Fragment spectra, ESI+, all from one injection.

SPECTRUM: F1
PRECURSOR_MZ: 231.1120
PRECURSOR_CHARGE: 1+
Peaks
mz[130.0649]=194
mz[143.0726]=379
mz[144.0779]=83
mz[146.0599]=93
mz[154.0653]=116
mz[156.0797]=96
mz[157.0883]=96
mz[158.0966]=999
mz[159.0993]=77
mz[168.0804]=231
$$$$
[M+H]+, C13H14N2O2, CC1NC(C(=O)O)Cc2c1[nH]c1ccccc21, Tetrahydroharman-3-carboxylic acid [level 2] Regioisomers cannot be ruled out by MS2. Observed at 1.9 min.
Annotated peaks: 168.0804: C12H10N+ (loss of CH5NO2); 158.0966: C11H12N+ (loss of C2H3NO2); 156.0797: C11H10N+ (loss of C2H5NO2); 154.0653: C11H8N+ (loss of C2H7NO2); 146.0599: C9H8NO+ (loss of C4H7NO); 143.0726: C10H9N+•; 130.0649: C9H8N+ indolylmethyl (quinolinium)

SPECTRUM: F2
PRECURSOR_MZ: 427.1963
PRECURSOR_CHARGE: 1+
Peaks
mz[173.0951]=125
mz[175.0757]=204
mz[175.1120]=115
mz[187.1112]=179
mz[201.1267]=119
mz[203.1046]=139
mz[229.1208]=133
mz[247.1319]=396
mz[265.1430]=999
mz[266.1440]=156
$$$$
Ion C21H31O9+, likely [M+H]+ of C21H30O9; structure open. Observed at 1.9 min.
Annotated peaks: 265.1430: C15H21O4+ (loss of C6H10O5); 247.1319: C15H19O3+ (loss of C6H12O6); 229.1208: C15H17O2+ (loss of C6H14O7); 201.1267: C14H17O+; 187.1112: C13H15O+; 175.1120: C12H15O+; 175.0757: C11H11O2+; 173.0951: C12H13O+

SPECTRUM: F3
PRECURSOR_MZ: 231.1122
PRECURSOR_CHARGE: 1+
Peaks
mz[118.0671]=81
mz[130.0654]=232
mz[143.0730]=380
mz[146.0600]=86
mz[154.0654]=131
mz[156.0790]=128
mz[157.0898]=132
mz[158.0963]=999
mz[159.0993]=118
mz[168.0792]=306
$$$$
C13H14N2O2, seen as [M+H]+. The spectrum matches Tetrahydroharman-3-carboxylic acid, CC1NC(C(=O)O)Cc2c1[nH]c1ccccc21 (MSI level 2). Observed at 2.6 min.
Annotated peaks: 158.0963: C11H12N+ (loss of C2H3NO2); 154.0654: C11H8N+ (loss of C2H7NO2); 146.0600: C9H8NO+ (loss of C4H7NO); 143.0730: C10H9N+•; 130.0654: C9H8N+ indolylmethyl (quinolinium)

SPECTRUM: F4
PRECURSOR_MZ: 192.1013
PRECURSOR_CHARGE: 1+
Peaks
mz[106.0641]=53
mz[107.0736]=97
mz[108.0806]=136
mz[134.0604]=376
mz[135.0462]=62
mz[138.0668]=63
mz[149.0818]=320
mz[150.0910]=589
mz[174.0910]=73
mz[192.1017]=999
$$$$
The ion is C11H14NO2+. Observed at 2.7 min.
Annotated peaks: 192.1017: C11H14NO2+ precursor; 174.0910: C11H12NO+ (loss of H2O); 150.0910: C9H12NO+ (loss of C2H2O); 138.0668: C8H10O2+•; 134.0604: C8H8NO+ (loss of C3H6O); 108.0806: C7H10N+ (loss of C4H4O2); 107.0736: C7H9N+•; 106.0641: C7H8N+ (loss of C4H6O2)

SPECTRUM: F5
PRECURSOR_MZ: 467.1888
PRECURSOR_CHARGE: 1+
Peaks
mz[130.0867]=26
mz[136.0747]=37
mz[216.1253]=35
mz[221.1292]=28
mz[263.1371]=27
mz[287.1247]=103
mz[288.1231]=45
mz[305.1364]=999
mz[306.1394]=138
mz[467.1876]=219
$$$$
Ion C21H32NaO10+, likely [M+Na]+ of C21H32O10; structure open. Observed at 3.0 min.
Annotated peaks: 467.1876: C21H32NaO10+ precursor; 305.1364: C15H22NaO5+ (loss of C6H10O5); 287.1247: C15H20NaO4+ (loss of C6H12O6)

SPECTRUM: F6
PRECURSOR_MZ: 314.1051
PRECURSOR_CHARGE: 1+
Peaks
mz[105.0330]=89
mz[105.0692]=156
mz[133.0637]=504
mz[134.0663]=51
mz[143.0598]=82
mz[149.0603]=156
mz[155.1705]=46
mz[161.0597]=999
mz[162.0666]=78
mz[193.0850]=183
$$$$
The ion is C14H20NO5S+. Observed at 3.1 min.
Annotated peaks: 193.0850: C11H13O3+ (loss of C3H7NO2S); 161.0597: C10H9O2+ (loss of C4H11NO3S); 149.0603: C9H9O2+ (loss of C5H11NO3S); 133.0637: C9H9O+ (loss of C5H11NO4S); 105.0692: C8H9+; 105.0330: C7H5O+

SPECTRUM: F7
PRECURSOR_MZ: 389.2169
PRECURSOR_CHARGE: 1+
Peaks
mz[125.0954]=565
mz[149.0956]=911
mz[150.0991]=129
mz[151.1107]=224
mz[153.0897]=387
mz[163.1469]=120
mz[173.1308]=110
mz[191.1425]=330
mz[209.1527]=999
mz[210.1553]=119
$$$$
Ion C19H33O8+, likely [M+H]+ of C19H32O8; structure open. Observed at 3.2 min.
Annotated peaks: 209.1527: C13H21O2+ (loss of C6H12O6); 191.1425: C13H19O+ (loss of C6H14O7); 163.1469: C12H19+; 151.1107: C10H15O+; 149.0956: C10H13O+; 125.0954: C8H13O+

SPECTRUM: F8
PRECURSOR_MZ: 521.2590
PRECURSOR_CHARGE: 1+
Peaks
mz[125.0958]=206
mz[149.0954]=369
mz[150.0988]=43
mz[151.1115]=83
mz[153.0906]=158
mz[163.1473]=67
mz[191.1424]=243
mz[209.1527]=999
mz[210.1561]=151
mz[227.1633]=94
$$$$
The ion is C24H41O12+. Observed at 3.2 min.
Annotated peaks: 227.1633: C13H23O3+; 209.1527: C13H21O2+; 191.1424: C13H19O+; 163.1473: C12H19+; 153.0906: C9H13O2+; 151.1115: C10H15O+; 149.0954: C10H13O+; 125.0958: C8H13O+

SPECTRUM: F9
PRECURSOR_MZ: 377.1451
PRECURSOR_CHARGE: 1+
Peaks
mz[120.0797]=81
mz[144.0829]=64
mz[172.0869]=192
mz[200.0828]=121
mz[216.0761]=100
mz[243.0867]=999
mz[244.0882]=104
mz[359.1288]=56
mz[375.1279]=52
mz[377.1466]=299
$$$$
C17H20N4O6, [M+H]+: Riboflavin or an isomer (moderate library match). Cc1cc2nc3c(=O)[nH]c(=O)nc-3n(CC(O)C(O)C(O)CO)c2cc1C. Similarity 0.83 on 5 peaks. Observed at 3.3 min.
Annotated peaks: 377.1466: C17H21N4O6+ precursor; 216.0761: C11H10N3O2+ (loss of C6H11NO4); 200.0828: C13H12O2+•; 172.0869: C10H10N3+

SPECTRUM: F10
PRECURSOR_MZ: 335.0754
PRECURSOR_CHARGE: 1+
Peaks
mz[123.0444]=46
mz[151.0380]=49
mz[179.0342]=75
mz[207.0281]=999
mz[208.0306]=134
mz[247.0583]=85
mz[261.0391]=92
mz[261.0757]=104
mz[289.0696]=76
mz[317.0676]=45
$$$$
The ion is C16H15O8+. Observed at 3.4 min.
Annotated peaks: 289.0696: C15H13O6+ (loss of CH2O2); 261.0757: C14H13O5+ (loss of C2H2O3); 261.0391: C13H9O6+ (loss of C3H6O2); 207.0281: C10H7O5+ (loss of C6H8O3); 179.0342: C9H7O4+ (loss of C7H8O4); 151.0380: C8H7O3+ (loss of C8H8O5); 123.0444: C7H7O2+

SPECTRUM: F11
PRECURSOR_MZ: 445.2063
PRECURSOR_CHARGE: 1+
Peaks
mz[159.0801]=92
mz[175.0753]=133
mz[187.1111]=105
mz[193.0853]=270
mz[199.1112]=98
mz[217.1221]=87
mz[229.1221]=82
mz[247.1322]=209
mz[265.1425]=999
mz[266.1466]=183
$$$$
[M+H]+ of C21H32O10; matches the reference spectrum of CC(C=CC1(O)C2(C)COC1(C)CC(OC1OC(CO)C(O)C(O)C1O)C2)=CC(=O)O. A positional isomer or stereoisomer could give the same spectrum. Observed at 3.4 min.
Annotated peaks: 265.1425: C15H21O4+ (loss of C6H12O6); 247.1322: C15H19O3+ (loss of C6H14O7); 229.1221: C15H17O2+; 217.1221: C14H17O2+; 199.1112: C14H15O+; 193.0853: C11H13O3+; 187.1111: C13H15O+; 175.0753: C11H11O2+; 159.0801: C11H11O+

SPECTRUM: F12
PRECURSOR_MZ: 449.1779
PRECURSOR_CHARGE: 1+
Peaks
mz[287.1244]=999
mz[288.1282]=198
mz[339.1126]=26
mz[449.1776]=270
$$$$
Ion C21H30NaO9+, likely [M+Na]+ of C21H30O9; structure open. Observed at 3.8 min.
Annotated peaks: 449.1776: C21H30NaO9+ precursor; 287.1244: C15H20NaO4+ (loss of C6H10O5)

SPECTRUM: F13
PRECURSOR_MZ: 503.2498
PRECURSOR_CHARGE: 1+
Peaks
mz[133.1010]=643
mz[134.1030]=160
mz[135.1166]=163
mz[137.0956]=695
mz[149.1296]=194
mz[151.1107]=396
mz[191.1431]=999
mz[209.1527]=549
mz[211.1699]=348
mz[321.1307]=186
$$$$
Ion C24H39O11+, likely [M+H]+ of C24H38O11; structure open. Likely class: Fatty Acyls. Observed at 3.9 min.
Annotated peaks: 211.1699: C13H23O2+; 209.1527: C13H21O2+; 191.1431: C13H19O+; 151.1107: C10H15O+; 137.0956: C9H13O+; 135.1166: C10H15+; 133.1010: C10H13+

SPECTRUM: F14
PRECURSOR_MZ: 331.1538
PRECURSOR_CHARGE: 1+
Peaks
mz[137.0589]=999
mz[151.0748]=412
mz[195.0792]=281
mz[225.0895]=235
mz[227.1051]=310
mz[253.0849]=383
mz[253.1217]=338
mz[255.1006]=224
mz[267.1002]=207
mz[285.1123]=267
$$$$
The ion is C19H23O5+. Observed at 4.0 min.
Annotated peaks: 285.1123: C17H17O4+ (loss of C2H6O); 267.1002: C17H15O3+ (loss of C2H8O2); 255.1006: C16H15O3+ (loss of C3H8O2); 253.1217: C17H17O2+ (loss of C2H6O3); 253.0849: C16H13O3+ (loss of C3H10O2); 227.1051: C15H15O2+ (loss of C4H8O3); 225.0895: C15H13O2+ (loss of C4H10O3); 195.0792: C14H11O+ (loss of C5H12O4); 151.0748: C9H11O2+ (loss of C10H12O3); 137.0589: C8H9O2+ (loss of C11H14O3)

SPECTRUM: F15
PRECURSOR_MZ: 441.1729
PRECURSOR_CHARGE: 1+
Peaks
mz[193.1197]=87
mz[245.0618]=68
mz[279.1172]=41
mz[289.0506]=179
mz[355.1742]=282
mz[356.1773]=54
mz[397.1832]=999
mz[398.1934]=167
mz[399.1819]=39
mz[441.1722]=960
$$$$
Ion C19H30NaO10+, likely [M+Na]+ of C19H30O10; structure open. Observed at 4.3 min.
Annotated peaks: 441.1722: C19H30NaO10+ precursor; 397.1832: C18H30NaO8+ (loss of CO2); 355.1742: C18H27O7+ (loss of CH3NaO3); 245.0618: C8H14NaO7+ (loss of C11H16O3); 193.1197: C10H18NaO2+

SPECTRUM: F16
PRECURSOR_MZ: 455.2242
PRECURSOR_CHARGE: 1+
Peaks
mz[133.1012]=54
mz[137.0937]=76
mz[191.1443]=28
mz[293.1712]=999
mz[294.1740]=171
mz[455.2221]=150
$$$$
Ion C21H36NaO9+, likely [M+Na]+ of C21H36O9; structure open. Observed at 4.3 min.
Annotated peaks: 455.2221: C21H36NaO9+ precursor; 293.1712: C15H26NaO4+ (loss of C6H10O5); 137.0937: C7H14NaO+; 133.1012: C10H13+

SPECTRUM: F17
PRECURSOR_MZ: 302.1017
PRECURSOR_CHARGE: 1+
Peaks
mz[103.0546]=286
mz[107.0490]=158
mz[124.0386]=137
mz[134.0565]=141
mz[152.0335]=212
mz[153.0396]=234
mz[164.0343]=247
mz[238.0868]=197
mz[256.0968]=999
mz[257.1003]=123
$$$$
Ion C16H16NO5+, likely [M+H]+ of C16H15NO5; structure open. Observed at 4.5 min.
Candidates for C16H15NO5 [M+H]+, with the chance of each: O=C(O)c1ccc(O)c(NC(Cc2ccccc2)C(=O)O)c1 (14%); none of these (86%)
Annotated peaks: 256.0968: C15H14NO3+ (loss of CH2O2); 238.0868: C15H12NO2+ (loss of CH2O2 + H2O); 164.0343: C8H6NO3+ (loss of C8H10O2); 152.0335: C7H6NO3+ (loss of C9H10O2); 124.0386: C6H6NO2+ (loss of C10H10O3); 107.0490: C7H7O+ (loss of C9H9NO4); 103.0546: C8H7+ (loss of C8H9NO5)

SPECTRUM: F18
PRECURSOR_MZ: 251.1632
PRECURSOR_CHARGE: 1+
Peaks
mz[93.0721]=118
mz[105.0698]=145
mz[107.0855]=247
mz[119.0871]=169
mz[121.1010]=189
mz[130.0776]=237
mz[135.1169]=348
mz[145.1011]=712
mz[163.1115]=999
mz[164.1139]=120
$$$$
The ion is C15H23O3+. Observed at 5.6 min.
Annotated peaks: 163.1115: C11H15O+ (loss of C4H8O2); 145.1011: C11H13+ (loss of C4H10O3); 135.1169: C10H15+ (loss of C5H8O3); 130.0776: C10H10+•; 121.1010: C9H13+ (loss of C6H10O3); 107.0855: C8H11+ (loss of C7H12O3); 105.0698: C8H9+ (loss of C7H14O3)

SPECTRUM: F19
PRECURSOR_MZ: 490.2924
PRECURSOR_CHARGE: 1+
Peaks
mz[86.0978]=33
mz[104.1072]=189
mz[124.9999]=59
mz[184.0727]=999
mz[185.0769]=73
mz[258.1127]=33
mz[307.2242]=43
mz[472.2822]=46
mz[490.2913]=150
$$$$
Fragments are those of a lysophosphatidylcholine. Mass fits LPC 16:3, C24H44NO7P, as [M+H]+. Observed at 6.0 min.
Annotated peaks: 490.2913: C24H45NO7P+ precursor; 472.2822: C24H43NO6P+ (loss of H2O); 184.0727: C5H15NO4P+; 124.9999: C2H6O4P+; 104.1072: C5H14NO+

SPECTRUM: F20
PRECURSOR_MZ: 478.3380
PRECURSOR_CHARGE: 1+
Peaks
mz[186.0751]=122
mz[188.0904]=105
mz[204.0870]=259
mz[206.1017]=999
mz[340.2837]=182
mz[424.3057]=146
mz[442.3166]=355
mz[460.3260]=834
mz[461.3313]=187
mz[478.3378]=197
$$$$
Ion C24H48NO8+, likely [M+H]+ of C24H47NO8; structure open. Observed at 6.0 min.
Annotated peaks: 478.3378: C24H48NO8+ precursor; 460.3260: C24H46NO7+ (loss of H2O); 442.3166: C24H44NO6+ (loss of 2 H2O); 424.3057: C24H42NO5+ (loss of 3 H2O); 340.2837: C20H38NO3+ (loss of C4H10O5); 206.1017: C8H16NO5+; 204.0870: C8H14NO5+; 186.0751: C8H12NO4+

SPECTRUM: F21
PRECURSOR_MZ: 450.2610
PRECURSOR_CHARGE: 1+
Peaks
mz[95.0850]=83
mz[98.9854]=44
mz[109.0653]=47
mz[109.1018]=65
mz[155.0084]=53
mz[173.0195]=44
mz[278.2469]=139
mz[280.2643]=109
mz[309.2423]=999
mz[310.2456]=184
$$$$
Lipid: LPE 16:2 (C21H40NO7P, [M+H]+). Observed at 6.2 min.
Annotated peaks: 309.2423: C19H33O3+ (loss of C2H8NO4P); 280.2643: C18H34NO+ (loss of C3H7O6P); 278.2469: C18H32NO+ (loss of C3H9O6P); 109.1018: C8H13+; 109.0653: C7H9O+; 95.0850: C7H11+

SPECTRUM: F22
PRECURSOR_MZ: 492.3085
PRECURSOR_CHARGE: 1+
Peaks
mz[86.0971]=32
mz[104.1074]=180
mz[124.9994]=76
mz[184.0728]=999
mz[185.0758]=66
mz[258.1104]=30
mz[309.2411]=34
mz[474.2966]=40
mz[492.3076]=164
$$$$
Lipid: LPC 16:2 (C24H46NO7P, [M+H]+). The chain is known only by its carbons and double bonds. Observed at 6.2 min.
Annotated peaks: 492.3076: C24H47NO7P+ precursor; 184.0728: C5H15NO4P+; 124.9994: C2H6O4P+; 104.1074: C5H14NO+

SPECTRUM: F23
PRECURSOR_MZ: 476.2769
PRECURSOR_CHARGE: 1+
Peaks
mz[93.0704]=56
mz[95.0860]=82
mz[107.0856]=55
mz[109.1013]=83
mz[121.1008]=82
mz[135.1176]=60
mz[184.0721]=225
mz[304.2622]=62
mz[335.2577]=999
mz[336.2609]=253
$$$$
The ion is C23H43NO7P+. Observed at 6.4 min.
Annotated peaks: 335.2577: C21H35O3+ (loss of C2H8NO4P); 304.2622: C20H34NO+ (loss of C3H9O6P); 184.0721: C9H12O4+•; 135.1176: C10H15+; 121.1008: C9H13+; 109.1013: C8H13+; 107.0856: C8H11+; 95.0860: C7H11+; 93.0704: C7H9+

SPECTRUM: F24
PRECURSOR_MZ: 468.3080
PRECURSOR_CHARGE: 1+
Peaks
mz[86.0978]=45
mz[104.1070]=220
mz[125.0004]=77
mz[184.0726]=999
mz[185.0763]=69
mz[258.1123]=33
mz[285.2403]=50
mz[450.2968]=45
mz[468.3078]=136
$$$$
Fragments are those of a lysophosphatidylcholine. Mass fits LPC 14:0, C22H46NO7P, as [M+H]+. Observed at 6.4 min.
Annotated peaks: 468.3078: C22H47NO7P+ precursor; 450.2968: C22H45NO6P+ (loss of H2O); 184.0726: C5H15NO4P+; 125.0004: C2H6O4P+; 104.1070: C5H14NO+

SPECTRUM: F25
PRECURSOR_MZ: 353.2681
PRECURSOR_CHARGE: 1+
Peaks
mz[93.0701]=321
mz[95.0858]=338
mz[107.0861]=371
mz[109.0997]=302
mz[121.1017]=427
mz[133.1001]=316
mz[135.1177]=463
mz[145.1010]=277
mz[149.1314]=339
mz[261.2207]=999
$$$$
Ion C21H37O4+, likely [M+H]+ of C21H36O4; structure open. Likely class: Fatty Acyls. Observed at 6.4 min.
Annotated peaks: 261.2207: C18H29O+ (loss of C3H8O3); 149.1314: C11H17+; 145.1010: C11H13+; 133.1001: C10H13+; 121.1017: C9H13+; 107.0861: C8H11+; 95.0858: C7H11+; 93.0701: C7H9+

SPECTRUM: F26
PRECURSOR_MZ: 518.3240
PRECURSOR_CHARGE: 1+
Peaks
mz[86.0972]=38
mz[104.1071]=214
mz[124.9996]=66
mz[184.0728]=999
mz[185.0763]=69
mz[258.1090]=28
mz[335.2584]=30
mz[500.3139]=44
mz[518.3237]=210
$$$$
[M+H]+ of LPC 18:3, C26H48NO7P (rule-based lipid annotation). Double-bond position and branching are not determined. Observed at 6.5 min.
Annotated peaks: 518.3237: C26H49NO7P+ precursor; 500.3139: C26H47NO6P+ (loss of H2O); 184.0728: C5H15NO4P+; 124.9996: C2H6O4P+; 104.1071: C5H14NO+

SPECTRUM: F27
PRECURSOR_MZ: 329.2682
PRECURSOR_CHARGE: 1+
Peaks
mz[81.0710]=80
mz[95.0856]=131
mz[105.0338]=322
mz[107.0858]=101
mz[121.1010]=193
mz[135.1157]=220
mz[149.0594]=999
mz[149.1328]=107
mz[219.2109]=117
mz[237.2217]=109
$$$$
Level 4: C19H36O4 | [M+H]+. Observed at 6.5 min.
Annotated peaks: 237.2217: C16H29O+ (loss of C3H8O3); 219.2109: C16H27+ (loss of C3H10O4); 149.1328: C11H17+ (loss of C8H20O4); 135.1157: C10H15+ (loss of C9H22O4); 121.1010: C9H13+; 107.0858: C8H11+; 105.0338: C7H5O+; 95.0856: C7H11+

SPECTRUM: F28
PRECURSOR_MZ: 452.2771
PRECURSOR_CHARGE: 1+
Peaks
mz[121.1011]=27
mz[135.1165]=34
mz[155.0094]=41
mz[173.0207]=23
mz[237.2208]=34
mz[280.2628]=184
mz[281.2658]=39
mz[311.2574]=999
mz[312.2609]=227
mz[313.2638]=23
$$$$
[M+H]+ of LPE 16:1, C21H42NO7P (rule-based lipid annotation). Double-bond position and branching are not determined. Observed at 6.5 min.
Annotated peaks: 311.2574: C19H35O3+ (loss of C2H8NO4P); 280.2628: C18H34NO+ (loss of C3H9O6P); 155.0094: C3H8O5P+

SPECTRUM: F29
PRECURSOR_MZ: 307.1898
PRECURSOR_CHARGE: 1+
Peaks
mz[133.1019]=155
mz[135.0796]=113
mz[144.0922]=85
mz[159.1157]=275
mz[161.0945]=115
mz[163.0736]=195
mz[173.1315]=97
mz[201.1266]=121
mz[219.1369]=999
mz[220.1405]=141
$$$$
The ion is C18H27O4+. Observed at 6.7 min.
Candidates for C18H26O4 [M+H]+, with the chance of each: Cc1c(C)c2c(c(C)c1O)C(COC(=O)C(C)C)C(C)(C)O2 (16%); none of these (84%)
Annotated peaks: 219.1369: C14H19O2+ (loss of C4H8O2); 201.1266: C14H17O+ (loss of C4H10O3); 173.1315: C13H17+ (loss of C5H10O4); 159.1157: C12H15+ (loss of C6H12O4); 135.0796: C9H11O+ (loss of C9H16O3); 133.1019: C10H13+ (loss of C8H14O4)

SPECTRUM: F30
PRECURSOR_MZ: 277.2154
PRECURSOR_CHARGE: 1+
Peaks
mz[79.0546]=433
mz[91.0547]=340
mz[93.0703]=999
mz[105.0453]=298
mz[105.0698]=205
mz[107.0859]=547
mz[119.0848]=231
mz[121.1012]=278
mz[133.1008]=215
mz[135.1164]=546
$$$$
The ion is C18H29O2+. Likely class: Fatty Acyls. May be an in-source fragment. Observed at 6.7 min.
Annotated peaks: 135.1164: C10H15+ (loss of C8H14O2); 133.1008: C10H13+ (loss of C8H16O2); 121.1012: C9H13+ (loss of C9H16O2); 119.0848: C9H11+ (loss of C9H18O2); 107.0859: C8H11+ (loss of C10H18O2); 105.0698: C8H9+ (loss of C10H20O2); 93.0703: C7H9+ (loss of C11H20O2); 91.0547: C7H7+ (loss of C11H22O2); 79.0546: C6H7+ (loss of C12H22O2)

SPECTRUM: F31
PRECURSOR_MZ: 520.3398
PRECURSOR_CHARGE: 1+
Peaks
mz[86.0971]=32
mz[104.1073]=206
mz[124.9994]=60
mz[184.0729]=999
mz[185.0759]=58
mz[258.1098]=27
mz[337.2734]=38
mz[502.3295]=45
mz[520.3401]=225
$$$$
LPC 18:2, C26H50NO7P, [M+H]+; lysophosphatidylcholine by its class-specific fragments. Double-bond position and branching are not determined. Observed at 6.8 min.
Annotated peaks: 520.3401: C26H51NO7P+ precursor; 502.3295: C26H49NO6P+ (loss of H2O); 184.0729: C5H15NO4P+; 124.9994: C2H6O4P+; 104.1073: C5H14NO+

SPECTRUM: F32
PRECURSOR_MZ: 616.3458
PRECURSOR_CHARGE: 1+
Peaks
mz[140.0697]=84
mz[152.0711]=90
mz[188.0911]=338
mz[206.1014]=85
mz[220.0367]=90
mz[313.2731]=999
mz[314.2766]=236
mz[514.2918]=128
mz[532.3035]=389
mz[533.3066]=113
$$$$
Ion C27H55NO12P+, likely [M+H]+ of C27H54NO12P; structure open. Likely class: Glycerophospholipids. Observed at 6.8 min.
Candidates for C27H54NO12P [M+H]+, with the chance of each: CCCCCCCCCCCCCCCC(=O)OCC(O)COP(=O)(O)OCCNCC1(O)OCC(O)C(O)C1O (41%); CCCCCCCCCCCCCCCC(=O)OC(CO)COP(=O)(O)OCCNCC1(O)OCC(O)C(O)C1O (13%); none of these (46%)
Annotated peaks: 532.3035: C26H47NO8P+ (loss of CH8O4); 514.2918: C26H45NO7P+ (loss of CH10O5); 313.2731: C19H37O3+; 220.0367: C7H11NO5P+; 206.1014: C8H16NO5+; 188.0911: C8H14NO4+; 152.0711: C8H10NO2+; 140.0697: C7H10NO2+

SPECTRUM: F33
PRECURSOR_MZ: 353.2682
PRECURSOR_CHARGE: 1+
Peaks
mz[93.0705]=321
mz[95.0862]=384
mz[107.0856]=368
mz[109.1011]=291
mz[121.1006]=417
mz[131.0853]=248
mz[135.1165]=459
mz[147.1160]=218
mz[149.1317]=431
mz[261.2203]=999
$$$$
Ion C21H37O4+, likely [M+H]+ of C21H36O4; structure open. Observed at 6.8 min.
Annotated peaks: 261.2203: C18H29O+ (loss of C3H8O3); 149.1317: C11H17+; 147.1160: C11H15+; 135.1165: C10H15+; 131.0853: C10H11+; 121.1006: C9H13+; 109.1011: C8H13+; 107.0856: C8H11+; 95.0862: C7H11+; 93.0705: C7H9+

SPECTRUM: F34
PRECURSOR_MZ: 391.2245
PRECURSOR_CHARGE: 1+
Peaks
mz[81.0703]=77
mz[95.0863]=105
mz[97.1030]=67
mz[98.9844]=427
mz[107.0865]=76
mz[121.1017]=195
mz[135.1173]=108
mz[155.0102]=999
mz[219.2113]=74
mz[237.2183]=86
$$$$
Lipid MG 18:3 (C21H36O4, [M+K]+); chains and positions are not fixed. Another ion of the same compound would help confirm this. Observed at 6.9 min.
Annotated peaks: 219.2113: C16H27+ (loss of C5H9KO4); 155.0102: C5H8KO3+; 135.1173: C10H15+; 121.1017: C9H13+; 98.9844: C2H4KO2+; 95.0863: C7H11+; 81.0703: C6H9+

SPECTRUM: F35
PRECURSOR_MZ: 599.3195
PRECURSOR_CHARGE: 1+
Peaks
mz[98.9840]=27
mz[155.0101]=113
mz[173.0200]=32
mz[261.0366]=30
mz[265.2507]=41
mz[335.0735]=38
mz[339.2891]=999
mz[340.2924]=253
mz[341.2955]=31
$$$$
Ion C27H52O12P+, likely [M+H]+ of C27H51O12P; structure open. Observed at 6.9 min.
Annotated peaks: 339.2891: C21H39O3+; 155.0101: C3H8O5P+

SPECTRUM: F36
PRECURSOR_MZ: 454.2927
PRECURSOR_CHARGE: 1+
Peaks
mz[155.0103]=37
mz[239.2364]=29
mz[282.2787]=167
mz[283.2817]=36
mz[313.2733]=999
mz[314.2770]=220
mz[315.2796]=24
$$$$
LPE 16:0, C21H44NO7P, [M+H]+; lysophosphatidylethanolamine by its class-specific fragments. Branching and the place of the chain on the backbone are not determined. Observed at 7.0 min.
Annotated peaks: 313.2733: C19H37O3+ (loss of C2H8NO4P); 282.2787: C18H36NO+ (loss of C3H9O6P)

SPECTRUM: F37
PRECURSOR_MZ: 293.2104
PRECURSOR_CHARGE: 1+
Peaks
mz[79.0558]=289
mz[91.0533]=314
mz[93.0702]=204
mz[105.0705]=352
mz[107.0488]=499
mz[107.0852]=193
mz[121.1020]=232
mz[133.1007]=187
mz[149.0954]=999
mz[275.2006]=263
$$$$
Ion C18H29O3+, likely [M+H]+ of C18H28O3; structure open. Observed at 7.0 min.
Annotated peaks: 275.2006: C18H27O2+ (loss of H2O); 149.0954: C10H13O+ (loss of C8H16O2); 133.1007: C10H13+ (loss of C8H16O3); 121.1020: C9H13+ (loss of C9H16O3); 107.0852: C8H11+ (loss of C10H18O3); 107.0488: C7H7O+ (loss of C11H22O2); 105.0705: C8H9+ (loss of C10H20O3); 93.0702: C7H9+; 91.0533: C7H7+

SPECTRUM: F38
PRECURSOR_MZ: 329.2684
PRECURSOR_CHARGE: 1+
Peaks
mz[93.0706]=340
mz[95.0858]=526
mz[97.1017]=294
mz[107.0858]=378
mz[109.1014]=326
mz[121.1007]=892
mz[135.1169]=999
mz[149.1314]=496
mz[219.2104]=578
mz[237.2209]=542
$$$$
Ion C19H37O4+, likely [M+H]+ of C19H36O4; structure open. Observed at 7.0 min.
Annotated peaks: 237.2209: C16H29O+ (loss of C3H8O3); 219.2104: C16H27+ (loss of C3H10O4); 149.1314: C11H17+ (loss of C8H20O4); 135.1169: C10H15+ (loss of C9H22O4); 121.1007: C9H13+; 109.1014: C8H13+; 107.0858: C8H11+; 97.1017: C7H13+; 95.0858: C7H11+; 93.0706: C7H9+

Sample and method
Source given for the study: food metagenome
MS platform: maXis
Study design: Global FoodOmics survey of fruit and vegetable metabolomes from many different foods, extracted with ethanol and profiled by untargeted LC-MS/MS. Each food item is a separate sample, with blanks and a standard mix as controls.
Preparation in this study: Standard ethanol extraction; C18 reversed-phase UHPLC; Bruker maXis Impact QTOF, positive polarity data-dependent LC-MS/MS.
Extract: ethanol
Method: dilution 1x
Material: mango
Study: GFOP - Food - Plate16 fruit/veg
